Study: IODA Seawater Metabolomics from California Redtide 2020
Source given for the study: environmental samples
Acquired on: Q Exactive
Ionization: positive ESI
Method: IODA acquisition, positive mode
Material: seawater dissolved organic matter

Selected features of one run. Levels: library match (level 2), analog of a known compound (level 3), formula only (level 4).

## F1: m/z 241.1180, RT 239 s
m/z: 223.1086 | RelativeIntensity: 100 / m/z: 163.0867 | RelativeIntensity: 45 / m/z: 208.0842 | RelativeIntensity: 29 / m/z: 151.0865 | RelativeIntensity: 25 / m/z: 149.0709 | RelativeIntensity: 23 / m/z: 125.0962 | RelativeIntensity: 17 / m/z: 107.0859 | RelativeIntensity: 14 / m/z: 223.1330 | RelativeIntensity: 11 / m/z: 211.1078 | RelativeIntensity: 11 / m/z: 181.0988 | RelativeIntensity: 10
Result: Ion C11H17N2O4+, likely [M+H]+ of C11H16N2O4; structure open.
Fragment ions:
  223.1086 = C11H15N2O3+ (H2O lost)
  211.1078 = C10H15N2O3+ (CH2O lost)
  208.0842 = C10H12N2O3+•
  163.0867 = C9H11N2O+ (C2H6O3 lost)
  151.0865 = C8H11N2O+ (C3H6O3 lost)
  149.0709 = C8H9N2O+ (C3H8O3 lost)
  125.0962 = C8H13O+ (C3H4N2O3 lost)
  107.0859 = C8H11+ (C3H6N2O4 lost)

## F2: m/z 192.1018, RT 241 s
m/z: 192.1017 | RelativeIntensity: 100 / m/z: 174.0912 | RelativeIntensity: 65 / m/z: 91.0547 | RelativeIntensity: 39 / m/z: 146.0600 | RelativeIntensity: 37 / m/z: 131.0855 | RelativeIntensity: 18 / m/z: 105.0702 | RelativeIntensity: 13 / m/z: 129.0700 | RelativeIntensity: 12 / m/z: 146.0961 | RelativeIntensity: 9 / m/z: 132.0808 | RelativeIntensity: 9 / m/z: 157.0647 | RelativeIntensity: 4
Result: The ion is C11H14NO2+.
Fragment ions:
  192.1017 = C11H14NO2+ (precursor)
  174.0912 = C11H12NO+ (H2O lost)
  157.0647 = C11H9O+ (H2O + NH3 lost)
  146.0961 = C10H12N+ (CH2O2 lost)
  146.0600 = C9H8NO+ (C2H6O lost)
  132.0808 = C9H10N+ (C2H4O2 lost)
  129.0700 = C10H9+ (CH5NO2 lost)
  105.0702 = C8H9+ (C3H5NO2 lost)
  91.0547 = C7H7+ (C4H7NO2 lost)

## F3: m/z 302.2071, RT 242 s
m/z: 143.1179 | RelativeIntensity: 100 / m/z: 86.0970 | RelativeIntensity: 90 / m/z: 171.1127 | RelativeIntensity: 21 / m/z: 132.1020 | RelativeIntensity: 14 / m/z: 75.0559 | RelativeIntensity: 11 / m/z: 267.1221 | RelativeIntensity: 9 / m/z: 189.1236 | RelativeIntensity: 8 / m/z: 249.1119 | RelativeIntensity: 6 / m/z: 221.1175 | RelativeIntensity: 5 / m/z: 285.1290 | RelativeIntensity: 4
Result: Ion C14H28N3O4+, likely [M+H]+ of C14H27N3O4; structure open.
Fragment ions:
  189.1236 = C8H17N2O3+ (C6H11NO lost)
  171.1127 = C8H15N2O2+ (C6H13NO2 lost)
  143.1179 = C7H15N2O+ (C7H13NO3 lost)
  132.1020 = C6H14NO2+ (C8H14N2O2 lost)
  86.0970 = C5H12N+
  75.0559 = C2H7N2O+
Ranked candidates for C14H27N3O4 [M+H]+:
  Gly-Ile-Ile, CCC(C)C(NC(=O)C(NC(=O)CN)C(C)CC)C(=O)O (0.17)
  Gly-Leu-Ile, CCC(C)C(NC(=O)C(CC(C)C)NC(=O)CN)C(=O)O (0.05)
  Gly-Ile-Leu, CCC(C)C(NC(=O)CN)C(=O)NC(CC(C)C)C(=O)O (0.04)
  something else (0.74)

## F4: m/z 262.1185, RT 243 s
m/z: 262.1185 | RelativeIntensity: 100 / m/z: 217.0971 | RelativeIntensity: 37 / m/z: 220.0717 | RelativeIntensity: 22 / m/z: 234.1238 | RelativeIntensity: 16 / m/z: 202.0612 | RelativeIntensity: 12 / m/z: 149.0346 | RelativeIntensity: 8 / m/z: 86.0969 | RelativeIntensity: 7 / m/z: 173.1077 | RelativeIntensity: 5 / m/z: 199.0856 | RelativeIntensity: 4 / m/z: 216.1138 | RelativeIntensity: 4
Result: Putatively Imazapyr (C13H15N3O3, [M+H]+): CC(C)C1(C)N=C(c2ncccc2C(=O)O)NC1=O.
Fragment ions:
  262.1185 = C13H16N3O3+ (precursor)
  234.1238 = C12H16N3O2+ (CO lost)
  220.0717 = C10H10N3O3+ (C3H6 lost)
  217.0971 = C12H13N2O2+ (CH3NO lost)
  216.1138 = C12H14N3O+ (CH2O2 lost)
  202.0612 = C10H8N3O2+ (C3H8O lost)
  173.1077 = C11H13N2+ (C2H3NO3 lost)
  149.0346 = C7H5N2O2+ (C6H11NO lost)
  86.0969 = C5H12N+ (C8H4N2O3 lost)

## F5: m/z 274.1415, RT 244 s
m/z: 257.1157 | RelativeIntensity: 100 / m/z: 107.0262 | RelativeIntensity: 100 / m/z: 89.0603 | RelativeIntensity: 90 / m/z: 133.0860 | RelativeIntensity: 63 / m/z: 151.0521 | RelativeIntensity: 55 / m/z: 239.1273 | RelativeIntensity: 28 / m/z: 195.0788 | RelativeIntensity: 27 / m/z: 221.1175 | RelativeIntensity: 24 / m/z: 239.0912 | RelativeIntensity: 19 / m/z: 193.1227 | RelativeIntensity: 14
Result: The ion is C10H25ClNO5+. Class: Organooxygen compounds.
Fragment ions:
  257.1157 = C10H22ClO5+ (NH3 lost)
  195.0788 = C8H16ClO3+ (C2H9NO2 lost)
  107.0262 = C4H8ClO+ (C6H17NO4 lost)
  89.0603 = C4H9O2+ (C6H16ClNO3 lost)

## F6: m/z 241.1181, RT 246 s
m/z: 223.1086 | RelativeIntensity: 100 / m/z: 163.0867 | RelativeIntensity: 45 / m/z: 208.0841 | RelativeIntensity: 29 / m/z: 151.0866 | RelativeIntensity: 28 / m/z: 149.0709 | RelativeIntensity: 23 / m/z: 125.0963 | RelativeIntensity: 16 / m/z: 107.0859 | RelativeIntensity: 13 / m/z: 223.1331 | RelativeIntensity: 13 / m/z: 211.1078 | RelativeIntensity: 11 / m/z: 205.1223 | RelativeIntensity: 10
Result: Ion C11H17N2O4+, likely [M+H]+ of C11H16N2O4; structure open.
Fragment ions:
  223.1086 = C11H15N2O3+ (H2O lost)
  211.1078 = C10H15N2O3+ (CH2O lost)
  208.0841 = C10H12N2O3+•
  163.0867 = C9H11N2O+ (C2H6O3 lost)
  151.0866 = C8H11N2O+ (C3H6O3 lost)
  149.0709 = C8H9N2O+ (C3H8O3 lost)
  125.0963 = C8H13O+ (C3H4N2O3 lost)
  107.0859 = C8H11+ (C3H6N2O4 lost)

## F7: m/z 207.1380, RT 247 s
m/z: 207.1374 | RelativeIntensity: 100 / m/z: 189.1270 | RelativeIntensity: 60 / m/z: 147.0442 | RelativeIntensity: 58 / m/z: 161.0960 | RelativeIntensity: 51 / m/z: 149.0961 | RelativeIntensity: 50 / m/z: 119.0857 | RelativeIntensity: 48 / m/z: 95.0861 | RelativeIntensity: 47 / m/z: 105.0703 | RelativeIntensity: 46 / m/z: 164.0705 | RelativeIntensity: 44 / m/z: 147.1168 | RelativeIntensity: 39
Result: The ion is C13H19O2+.
Fragment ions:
  207.1374 = C13H19O2+ (precursor)
  189.1270 = C13H17O+ (H2O lost)
  161.0960 = C11H13O+ (C2H6O lost)
  149.0961 = C10H13O+ (C3H6O lost)
  147.1168 = C11H15+ (C2H4O2 lost)
  119.0857 = C9H11+ (C4H8O2 lost)
  105.0703 = C8H9+ (C5H10O2 lost)
  95.0861 = C7H11+ (C6H8O2 lost)

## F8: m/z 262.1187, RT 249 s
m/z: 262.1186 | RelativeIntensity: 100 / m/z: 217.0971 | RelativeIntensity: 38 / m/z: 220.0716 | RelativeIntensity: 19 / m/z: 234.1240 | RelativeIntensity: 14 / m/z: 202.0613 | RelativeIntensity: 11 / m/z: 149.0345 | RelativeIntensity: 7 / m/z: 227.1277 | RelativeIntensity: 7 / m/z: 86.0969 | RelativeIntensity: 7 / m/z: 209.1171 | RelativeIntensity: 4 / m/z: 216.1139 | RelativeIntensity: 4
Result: Tentative: Imazapyr (C13H15N3O3, [M+H]+), CC(C)C1(C)N=C(c2ncccc2C(=O)O)NC1=O, or a close isomer.
Fragment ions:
  262.1186 = C13H16N3O3+ (precursor)
  234.1240 = C12H16N3O2+ (CO lost)
  220.0716 = C10H10N3O3+ (C3H6 lost)
  217.0971 = C12H13N2O2+ (CH3NO lost)
  216.1139 = C12H14N3O+ (CH2O2 lost)
  202.0613 = C10H8N3O2+ (C3H8O lost)
  149.0345 = C7H5N2O2+ (C6H11NO lost)
  86.0969 = C5H12N+ (C8H4N2O3 lost)

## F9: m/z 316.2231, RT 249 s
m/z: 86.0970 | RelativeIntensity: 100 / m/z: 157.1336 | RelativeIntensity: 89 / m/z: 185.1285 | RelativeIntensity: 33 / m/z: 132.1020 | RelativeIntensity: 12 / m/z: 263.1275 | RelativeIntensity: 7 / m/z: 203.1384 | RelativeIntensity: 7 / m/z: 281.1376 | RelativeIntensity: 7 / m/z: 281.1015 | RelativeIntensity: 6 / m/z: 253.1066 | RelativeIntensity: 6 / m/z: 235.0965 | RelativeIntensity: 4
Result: Ion C15H30N3O4+, likely [M+H]+ of C15H29N3O4; structure open.
Fragment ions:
  203.1384 = C9H19N2O3+ (C6H11NO lost)
  185.1285 = C9H17N2O2+ (C6H13NO2 lost)
  157.1336 = C8H17N2O+ (C7H13NO3 lost)
  132.1020 = C6H14NO2+ (C9H16N2O2 lost)
  86.0970 = C5H12N+
Ranked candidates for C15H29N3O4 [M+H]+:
  Leu-Ala-Leu, CC(C)CC(N)C(=O)NC(C)C(=O)NC(CC(C)C)C(=O)O (0.13)
  something else (0.87)

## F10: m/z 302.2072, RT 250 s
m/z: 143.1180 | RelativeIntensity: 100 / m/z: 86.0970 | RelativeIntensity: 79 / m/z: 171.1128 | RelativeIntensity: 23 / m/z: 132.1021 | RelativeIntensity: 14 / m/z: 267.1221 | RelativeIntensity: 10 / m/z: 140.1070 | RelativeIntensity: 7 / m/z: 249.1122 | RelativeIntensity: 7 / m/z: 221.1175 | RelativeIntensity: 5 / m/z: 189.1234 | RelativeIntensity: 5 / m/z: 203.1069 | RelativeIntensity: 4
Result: Ion C14H28N3O4+, likely [M+H]+ of C14H27N3O4; structure open.
Fragment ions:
  189.1234 = C8H17N2O3+ (C6H11NO lost)
  171.1128 = C8H15N2O2+ (C6H13NO2 lost)
  143.1180 = C7H15N2O+ (C7H13NO3 lost)
  140.1070 = C8H14NO+ (C6H14N2O3 lost)
  132.1021 = C6H14NO2+ (C8H14N2O2 lost)
  86.0970 = C5H12N+
Ranked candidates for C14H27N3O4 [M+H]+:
  Gly-Ile-Ile, CCC(C)C(NC(=O)C(NC(=O)CN)C(C)CC)C(=O)O (0.17)
  Gly-Leu-Ile, CCC(C)C(NC(=O)C(CC(C)C)NC(=O)CN)C(=O)O (0.05)
  Gly-Ile-Leu, CCC(C)C(NC(=O)CN)C(=O)NC(CC(C)C)C(=O)O (0.04)
  something else (0.74)

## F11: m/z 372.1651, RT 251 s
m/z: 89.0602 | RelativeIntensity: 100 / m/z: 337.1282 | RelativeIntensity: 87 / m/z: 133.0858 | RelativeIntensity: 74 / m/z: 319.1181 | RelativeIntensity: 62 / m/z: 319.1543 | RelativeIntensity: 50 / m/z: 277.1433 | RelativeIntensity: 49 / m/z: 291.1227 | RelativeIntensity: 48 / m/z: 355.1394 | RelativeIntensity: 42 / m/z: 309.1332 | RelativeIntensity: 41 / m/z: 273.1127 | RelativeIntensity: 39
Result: Ion C17H26NO8+, likely [M+NH4]+ of C17H22O8; structure open.
Fragment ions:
  355.1394 = C17H23O8+ (NH3 lost)
  337.1282 = C17H21O7+ (H2O + NH3 lost)
  319.1181 = C17H19O6+ (2 H2O + NH3 lost)
  309.1332 = C16H21O6+ (CH5NO2 lost)
  291.1227 = C16H19O5+ (CH7NO3 lost)
  277.1433 = C16H21O4+ (CH5NO4 lost)
  273.1127 = C16H17O4+ (CH9NO4 lost)
  89.0602 = C4H9O2+

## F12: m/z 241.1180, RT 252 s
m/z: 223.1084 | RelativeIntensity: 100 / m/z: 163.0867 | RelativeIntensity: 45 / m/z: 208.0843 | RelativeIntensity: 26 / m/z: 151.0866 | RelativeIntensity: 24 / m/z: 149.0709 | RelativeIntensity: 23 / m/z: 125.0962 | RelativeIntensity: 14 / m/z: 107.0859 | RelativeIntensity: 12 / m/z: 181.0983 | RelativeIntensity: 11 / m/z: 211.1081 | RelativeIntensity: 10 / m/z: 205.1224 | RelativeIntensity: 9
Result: Ion C11H17N2O4+, likely [M+H]+ of C11H16N2O4; structure open.
Fragment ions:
  223.1084 = C11H15N2O3+ (H2O lost)
  211.1081 = C10H15N2O3+ (CH2O lost)
  208.0843 = C10H12N2O3+•
  181.0983 = C9H13N2O2+ (C2H4O2 lost)
  163.0867 = C9H11N2O+ (C2H6O3 lost)
  151.0866 = C8H11N2O+ (C3H6O3 lost)
  149.0709 = C8H9N2O+ (C3H8O3 lost)
  125.0962 = C8H13O+ (C3H4N2O3 lost)
  107.0859 = C8H11+ (C3H6N2O4 lost)

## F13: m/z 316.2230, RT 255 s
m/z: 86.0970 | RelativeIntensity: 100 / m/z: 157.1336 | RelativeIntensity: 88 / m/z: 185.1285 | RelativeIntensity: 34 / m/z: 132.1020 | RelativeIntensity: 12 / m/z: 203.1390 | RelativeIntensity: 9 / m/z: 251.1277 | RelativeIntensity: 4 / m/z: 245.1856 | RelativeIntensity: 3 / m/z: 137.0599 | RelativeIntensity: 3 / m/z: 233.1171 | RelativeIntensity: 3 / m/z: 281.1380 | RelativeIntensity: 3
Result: Ion C15H30N3O4+, likely [M+H]+ of C15H29N3O4; structure open.
Fragment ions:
  203.1390 = C9H19N2O3+ (C6H11NO lost)
  185.1285 = C9H17N2O2+ (C6H13NO2 lost)
  157.1336 = C8H17N2O+ (C7H13NO3 lost)
  132.1020 = C6H14NO2+ (C9H16N2O2 lost)
  86.0970 = C5H12N+
Ranked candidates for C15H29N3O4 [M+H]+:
  Leu-Ala-Leu, CC(C)CC(N)C(=O)NC(C)C(=O)NC(CC(C)C)C(=O)O (0.13)
  something else (0.87)

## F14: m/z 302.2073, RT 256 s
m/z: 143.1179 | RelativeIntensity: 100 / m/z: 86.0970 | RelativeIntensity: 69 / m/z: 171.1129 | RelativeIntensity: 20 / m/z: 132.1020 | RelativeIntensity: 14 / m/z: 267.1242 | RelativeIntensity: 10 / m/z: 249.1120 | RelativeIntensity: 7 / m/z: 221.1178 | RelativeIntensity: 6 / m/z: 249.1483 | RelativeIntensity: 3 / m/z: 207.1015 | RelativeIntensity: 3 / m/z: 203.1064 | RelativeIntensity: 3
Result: Ion C14H28N3O4+, likely [M+H]+ of C14H27N3O4; structure open.
Fragment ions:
  171.1129 = C8H15N2O2+ (C6H13NO2 lost)
  143.1179 = C7H15N2O+ (C7H13NO3 lost)
  132.1020 = C6H14NO2+ (C8H14N2O2 lost)
  86.0970 = C5H12N+
Ranked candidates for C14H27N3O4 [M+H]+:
  Gly-Ile-Ile, CCC(C)C(NC(=O)C(NC(=O)CN)C(C)CC)C(=O)O (0.17)
  Gly-Leu-Ile, CCC(C)C(NC(=O)C(CC(C)C)NC(=O)CN)C(=O)O (0.05)
  Gly-Ile-Leu, CCC(C)C(NC(=O)CN)C(=O)NC(CC(C)C)C(=O)O (0.04)
  something else (0.74)

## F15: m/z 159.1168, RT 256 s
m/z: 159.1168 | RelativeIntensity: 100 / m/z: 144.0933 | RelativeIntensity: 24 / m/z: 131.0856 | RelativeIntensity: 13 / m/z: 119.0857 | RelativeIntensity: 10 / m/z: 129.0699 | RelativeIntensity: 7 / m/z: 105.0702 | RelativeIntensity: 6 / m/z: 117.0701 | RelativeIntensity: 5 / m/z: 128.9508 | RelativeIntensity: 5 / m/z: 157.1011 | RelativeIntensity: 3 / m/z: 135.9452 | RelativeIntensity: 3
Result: The ion is C12H15+.
Fragment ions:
  159.1168 = C12H15+ (precursor)
  144.0933 = C11H12+•
  129.0699 = C10H9+ (C2H6 lost)
  119.0857 = C9H11+ (C3H4 lost)
  117.0701 = C9H9+ (C3H6 lost)
  105.0702 = C8H9+ (C4H6 lost)

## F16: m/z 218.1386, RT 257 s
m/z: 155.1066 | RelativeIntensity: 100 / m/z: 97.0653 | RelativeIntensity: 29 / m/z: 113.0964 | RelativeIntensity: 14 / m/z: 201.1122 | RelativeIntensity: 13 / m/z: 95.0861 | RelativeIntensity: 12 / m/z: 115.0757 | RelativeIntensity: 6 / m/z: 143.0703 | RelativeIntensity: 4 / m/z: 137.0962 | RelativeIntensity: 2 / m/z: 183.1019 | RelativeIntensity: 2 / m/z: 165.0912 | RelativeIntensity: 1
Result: The ion is C10H20NO4+.
Fragment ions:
  201.1122 = C10H17O4+ (NH3 lost)
  155.1066 = C9H15O2+ (CH5NO2 lost)
  143.0703 = C7H11O3+ (C3H9NO lost)
  115.0757 = C6H11O2+ (C4H9NO2 lost)
  113.0964 = C7H13O+ (C3H7NO3 lost)
  97.0653 = C6H9O+ (C4H11NO3 lost)
  95.0861 = C7H11+ (C3H9NO4 lost)

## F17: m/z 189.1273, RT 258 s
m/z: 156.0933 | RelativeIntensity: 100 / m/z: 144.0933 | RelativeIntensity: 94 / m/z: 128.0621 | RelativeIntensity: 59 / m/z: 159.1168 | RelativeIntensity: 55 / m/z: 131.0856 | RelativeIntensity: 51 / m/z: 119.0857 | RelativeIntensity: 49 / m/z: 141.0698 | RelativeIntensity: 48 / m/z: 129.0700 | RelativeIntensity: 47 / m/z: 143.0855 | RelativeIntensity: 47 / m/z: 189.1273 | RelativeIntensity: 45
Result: The ion is C13H17O+.
Fragment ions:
  189.1273 = C13H17O+ (precursor)
  159.1168 = C12H15+ (CH2O lost)
  156.0933 = C12H12+•
  144.0933 = C11H12+•
  143.0855 = C11H11+ (C2H6O lost)
  141.0698 = C11H9+ (C2H8O lost)
  129.0700 = C10H9+ (C3H8O lost)
  128.0621 = C10H8+•
  119.0857 = C9H11+ (C4H6O lost)

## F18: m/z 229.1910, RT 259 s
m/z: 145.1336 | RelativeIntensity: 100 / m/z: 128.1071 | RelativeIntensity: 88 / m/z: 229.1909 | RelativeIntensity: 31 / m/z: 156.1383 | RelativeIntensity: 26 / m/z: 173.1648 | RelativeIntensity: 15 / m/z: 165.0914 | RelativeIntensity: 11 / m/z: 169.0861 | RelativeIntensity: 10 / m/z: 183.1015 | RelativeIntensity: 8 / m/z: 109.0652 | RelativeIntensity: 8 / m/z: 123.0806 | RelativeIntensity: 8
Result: Ion C12H25N2O2+, likely [M+H]+ of C12H24N2O2; structure open.
Fragment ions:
  229.1909 = C12H25N2O2+ (precursor)
  173.1648 = C9H21N2O+ (C3H4O lost)
  156.1383 = C9H18NO+ (C3H7NO lost)
  145.1336 = C7H17N2O+ (C5H8O lost)
  128.1071 = C7H14NO+ (C5H11NO lost)
  109.0652 = C7H9O+ (C5H16N2O lost)

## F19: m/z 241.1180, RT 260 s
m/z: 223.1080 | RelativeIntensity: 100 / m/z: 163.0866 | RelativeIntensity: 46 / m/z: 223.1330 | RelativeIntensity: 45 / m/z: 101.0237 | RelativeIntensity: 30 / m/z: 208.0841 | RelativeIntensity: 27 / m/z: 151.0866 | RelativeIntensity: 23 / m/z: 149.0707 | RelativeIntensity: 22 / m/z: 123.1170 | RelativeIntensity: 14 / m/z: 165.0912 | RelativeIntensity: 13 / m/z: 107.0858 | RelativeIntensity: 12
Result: Ion C11H17N2O4+, likely [M+H]+ of C11H16N2O4; structure open.
Fragment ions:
  223.1080 = C11H15N2O3+ (H2O lost)
  208.0841 = C10H12N2O3+•
  163.0866 = C9H11N2O+ (C2H6O3 lost)
  151.0866 = C8H11N2O+ (C3H6O3 lost)
  149.0707 = C8H9N2O+ (C3H8O3 lost)
  123.1170 = C9H15+ (C2H2N2O4 lost)
  107.0858 = C8H11+ (C3H6N2O4 lost)
  101.0237 = C4H5O3+ (C7H12N2O lost)

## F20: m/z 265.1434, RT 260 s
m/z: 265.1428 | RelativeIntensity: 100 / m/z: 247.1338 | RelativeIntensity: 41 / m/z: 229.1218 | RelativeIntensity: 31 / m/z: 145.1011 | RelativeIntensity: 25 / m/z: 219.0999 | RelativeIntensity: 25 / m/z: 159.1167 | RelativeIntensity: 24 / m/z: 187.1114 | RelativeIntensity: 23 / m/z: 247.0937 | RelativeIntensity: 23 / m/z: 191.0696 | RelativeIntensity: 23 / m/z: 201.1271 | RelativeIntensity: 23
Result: The ion is C15H21O4+.
Fragment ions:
  265.1428 = C15H21O4+ (precursor)
  247.1338 = C15H19O3+ (H2O lost)
  229.1218 = C15H17O2+ (2 H2O lost)
  201.1271 = C14H17O+ (CH2O2 + H2O lost)
  191.0696 = C11H11O3+ (C4H10O lost)
  187.1114 = C13H15O+ (C2H6O3 lost)
  159.1167 = C12H15+ (C3H6O4 lost)

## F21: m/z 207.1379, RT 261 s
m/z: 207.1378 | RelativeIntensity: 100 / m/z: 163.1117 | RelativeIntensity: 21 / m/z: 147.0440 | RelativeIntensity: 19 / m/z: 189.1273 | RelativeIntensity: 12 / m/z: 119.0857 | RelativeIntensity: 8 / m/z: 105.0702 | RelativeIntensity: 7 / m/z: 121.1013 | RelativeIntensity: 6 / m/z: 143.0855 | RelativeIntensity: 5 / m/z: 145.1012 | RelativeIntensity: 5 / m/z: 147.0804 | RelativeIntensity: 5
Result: The ion is C13H19O2+.
Fragment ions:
  207.1378 = C13H19O2+ (precursor)
  189.1273 = C13H17O+ (H2O lost)
  163.1117 = C11H15O+ (C2H4O lost)
  147.0804 = C10H11O+ (C3H8O lost)
  143.0855 = C11H11+ (C2H8O2 lost)
  119.0857 = C9H11+ (C4H8O2 lost)
  105.0702 = C8H9+ (C5H10O2 lost)

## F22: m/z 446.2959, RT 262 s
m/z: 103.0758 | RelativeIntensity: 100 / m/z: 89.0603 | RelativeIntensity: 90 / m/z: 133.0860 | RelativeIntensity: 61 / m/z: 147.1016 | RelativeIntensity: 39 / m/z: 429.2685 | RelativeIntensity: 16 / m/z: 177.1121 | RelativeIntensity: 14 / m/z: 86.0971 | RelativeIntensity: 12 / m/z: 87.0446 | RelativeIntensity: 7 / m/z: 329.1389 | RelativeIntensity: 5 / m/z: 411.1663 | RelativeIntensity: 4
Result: Ion C19H44NO10+, likely [M+NH4]+ of C19H40O10; structure open. Class: Organooxygen compounds.
Fragment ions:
  429.2685 = C19H41O10+ (NH3 lost)
  177.1121 = C8H17O4+
  147.1016 = C7H15O3+
  103.0758 = C5H11O2+
  89.0603 = C4H9O2+
  87.0446 = C4H7O2+
Ranked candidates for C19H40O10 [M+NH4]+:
  nonaethylene glycol monomethyl ether, COCCOCCOCCOCCOCCOCCOCCOCCOCCO (0.50)
  something else (0.50)

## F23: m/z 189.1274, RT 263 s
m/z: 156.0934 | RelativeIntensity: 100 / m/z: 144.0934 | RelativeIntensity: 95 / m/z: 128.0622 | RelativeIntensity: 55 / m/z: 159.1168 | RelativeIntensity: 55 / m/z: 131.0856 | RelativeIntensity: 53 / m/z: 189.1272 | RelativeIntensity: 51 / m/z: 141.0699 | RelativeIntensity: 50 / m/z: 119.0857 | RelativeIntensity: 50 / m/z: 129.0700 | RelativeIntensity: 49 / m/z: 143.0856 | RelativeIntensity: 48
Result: The ion is C13H17O+.
Fragment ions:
  189.1272 = C13H17O+ (precursor)
  159.1168 = C12H15+ (CH2O lost)
  156.0934 = C12H12+•
  144.0934 = C11H12+•
  143.0856 = C11H11+ (C2H6O lost)
  141.0699 = C11H9+ (C2H8O lost)
  129.0700 = C10H9+ (C3H8O lost)
  128.0622 = C10H8+•
  119.0857 = C9H11+ (C4H6O lost)

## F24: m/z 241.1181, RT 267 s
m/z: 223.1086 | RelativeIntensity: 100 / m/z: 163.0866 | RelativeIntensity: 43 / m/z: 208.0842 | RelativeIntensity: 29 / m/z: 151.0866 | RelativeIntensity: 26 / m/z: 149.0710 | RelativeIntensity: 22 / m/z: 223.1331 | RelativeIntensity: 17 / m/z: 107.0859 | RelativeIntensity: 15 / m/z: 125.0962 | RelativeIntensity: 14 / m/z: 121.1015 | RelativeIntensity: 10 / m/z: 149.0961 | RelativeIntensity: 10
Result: The ion is C11H17N2O4+.
Fragment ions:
  223.1086 = C11H15N2O3+ (H2O lost)
  208.0842 = C10H12N2O3+•
  163.0866 = C9H11N2O+ (C2H6O3 lost)
  151.0866 = C8H11N2O+ (C3H6O3 lost)
  149.0961 = C10H13O+ (CH4N2O3 lost)
  149.0710 = C8H9N2O+ (C3H8O3 lost)
  125.0962 = C8H13O+ (C3H4N2O3 lost)
  107.0859 = C8H11+ (C3H6N2O4 lost)

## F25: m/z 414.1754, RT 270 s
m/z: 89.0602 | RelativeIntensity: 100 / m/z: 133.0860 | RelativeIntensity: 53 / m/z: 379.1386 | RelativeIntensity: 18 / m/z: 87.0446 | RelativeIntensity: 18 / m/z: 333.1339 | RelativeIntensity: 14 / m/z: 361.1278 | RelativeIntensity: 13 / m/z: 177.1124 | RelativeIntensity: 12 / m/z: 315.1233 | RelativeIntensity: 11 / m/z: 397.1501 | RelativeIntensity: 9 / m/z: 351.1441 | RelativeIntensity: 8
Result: Ion C19H28NO9+, likely [M+NH4]+ of C19H24O9; structure open.
Fragment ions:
  397.1501 = C19H25O9+ (NH3 lost)
  379.1386 = C19H23O8+ (H2O + NH3 lost)
  361.1278 = C19H21O7+ (2 H2O + NH3 lost)
  351.1441 = C18H23O7+ (CH5NO2 lost)
  333.1339 = C18H21O6+ (CH7NO3 lost)
  315.1233 = C18H19O5+ (CH9NO4 lost)
  177.1124 = C8H17O4+
  89.0602 = C4H9O2+
  87.0446 = C4H7O2+

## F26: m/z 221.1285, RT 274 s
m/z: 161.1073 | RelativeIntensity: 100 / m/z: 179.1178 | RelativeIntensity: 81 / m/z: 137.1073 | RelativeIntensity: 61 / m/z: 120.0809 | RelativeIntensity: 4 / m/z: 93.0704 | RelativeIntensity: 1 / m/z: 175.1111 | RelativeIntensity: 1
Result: The ion is C12H17N2O2+. Class: Benzene and substituted derivatives.
Fragment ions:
  179.1178 = C10H15N2O+ (C2H2O lost)
  161.1073 = C10H13N2+ (C2H4O2 lost)
  137.1073 = C8H13N2+ (C4H4O2 lost)

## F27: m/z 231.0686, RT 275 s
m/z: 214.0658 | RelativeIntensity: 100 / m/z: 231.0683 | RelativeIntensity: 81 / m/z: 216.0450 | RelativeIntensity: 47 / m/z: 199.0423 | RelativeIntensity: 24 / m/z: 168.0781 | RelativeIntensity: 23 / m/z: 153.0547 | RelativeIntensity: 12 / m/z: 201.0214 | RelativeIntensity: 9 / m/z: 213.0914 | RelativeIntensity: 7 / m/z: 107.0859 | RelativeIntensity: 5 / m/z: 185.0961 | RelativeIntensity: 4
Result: Level 3: related to the [M+H]+ ion of Tolmesoxide, COc1cc(C)c([S+](C)[O-])cc1OC, with +O (+15.9949 Da). Formula C10H14O4S, [M+H]+. Reads as an extra oxygen (hydroxylated or oxidized form). The formula is firmer than the structure.
Fragment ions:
  231.0683 = C10H15O4S+ (precursor)
  216.0450 = C9H12O4S+•
  214.0658 = C10H14O3S+•
  201.0214 = C8H9O4S+ (C2H6 lost)
  199.0423 = C9H11O3S+ (CH4O lost)
  168.0781 = C9H12O3+•
  153.0547 = C8H9O3+ (C2H6OS lost)

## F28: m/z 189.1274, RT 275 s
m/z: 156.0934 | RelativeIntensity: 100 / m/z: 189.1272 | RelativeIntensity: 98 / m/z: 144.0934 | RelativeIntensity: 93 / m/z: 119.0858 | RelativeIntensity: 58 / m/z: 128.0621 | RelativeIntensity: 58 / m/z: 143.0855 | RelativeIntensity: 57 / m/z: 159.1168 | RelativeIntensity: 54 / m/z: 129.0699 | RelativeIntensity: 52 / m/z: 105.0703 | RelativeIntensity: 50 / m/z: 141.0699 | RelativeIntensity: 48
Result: The ion is C13H17O+.
Fragment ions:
  189.1272 = C13H17O+ (precursor)
  159.1168 = C12H15+ (CH2O lost)
  156.0934 = C12H12+•
  144.0934 = C11H12+•
  143.0855 = C11H11+ (C2H6O lost)
  141.0699 = C11H9+ (C2H8O lost)
  129.0699 = C10H9+ (C3H8O lost)
  128.0621 = C10H8+•
  119.0858 = C9H11+ (C4H6O lost)
  105.0703 = C8H9+ (C5H8O lost)

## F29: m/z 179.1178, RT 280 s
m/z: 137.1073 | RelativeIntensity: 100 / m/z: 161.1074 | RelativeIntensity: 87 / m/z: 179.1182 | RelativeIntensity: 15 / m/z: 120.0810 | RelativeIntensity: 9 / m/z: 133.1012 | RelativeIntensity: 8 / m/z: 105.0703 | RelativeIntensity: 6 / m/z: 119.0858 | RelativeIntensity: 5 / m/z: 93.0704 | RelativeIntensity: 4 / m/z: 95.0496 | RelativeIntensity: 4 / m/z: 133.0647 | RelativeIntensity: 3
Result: The ion is C10H15N2O+. Class: Benzene and substituted derivatives.
Fragment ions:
  179.1182 = C10H15N2O+ (precursor)
  161.1074 = C10H13N2+ (H2O lost)
  137.1073 = C8H13N2+ (C2H2O lost)
  120.0810 = C8H10N+ (C2H5NO lost)
  119.0858 = C9H11+ (CH4N2O lost)
  105.0703 = C8H9+ (C2H6N2O lost)
  95.0496 = C6H7O+ (C4H8N2 lost)
  93.0704 = C7H9+ (C3H6N2O lost)

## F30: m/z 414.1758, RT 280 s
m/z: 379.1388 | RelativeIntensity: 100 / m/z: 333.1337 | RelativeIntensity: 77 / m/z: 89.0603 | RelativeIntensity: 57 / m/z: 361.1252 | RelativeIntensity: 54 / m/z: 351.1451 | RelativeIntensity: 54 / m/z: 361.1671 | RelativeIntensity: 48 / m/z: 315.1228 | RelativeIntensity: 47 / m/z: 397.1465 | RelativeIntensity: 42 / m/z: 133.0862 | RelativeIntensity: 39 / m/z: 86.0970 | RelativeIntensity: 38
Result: The ion is C19H28NO9+.
Fragment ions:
  379.1388 = C19H23O8+ (H2O + NH3 lost)
  351.1451 = C18H23O7+ (CH5NO2 lost)
  333.1337 = C18H21O6+ (CH7NO3 lost)
  315.1228 = C18H19O5+ (CH9NO4 lost)
  89.0603 = C4H9O2+
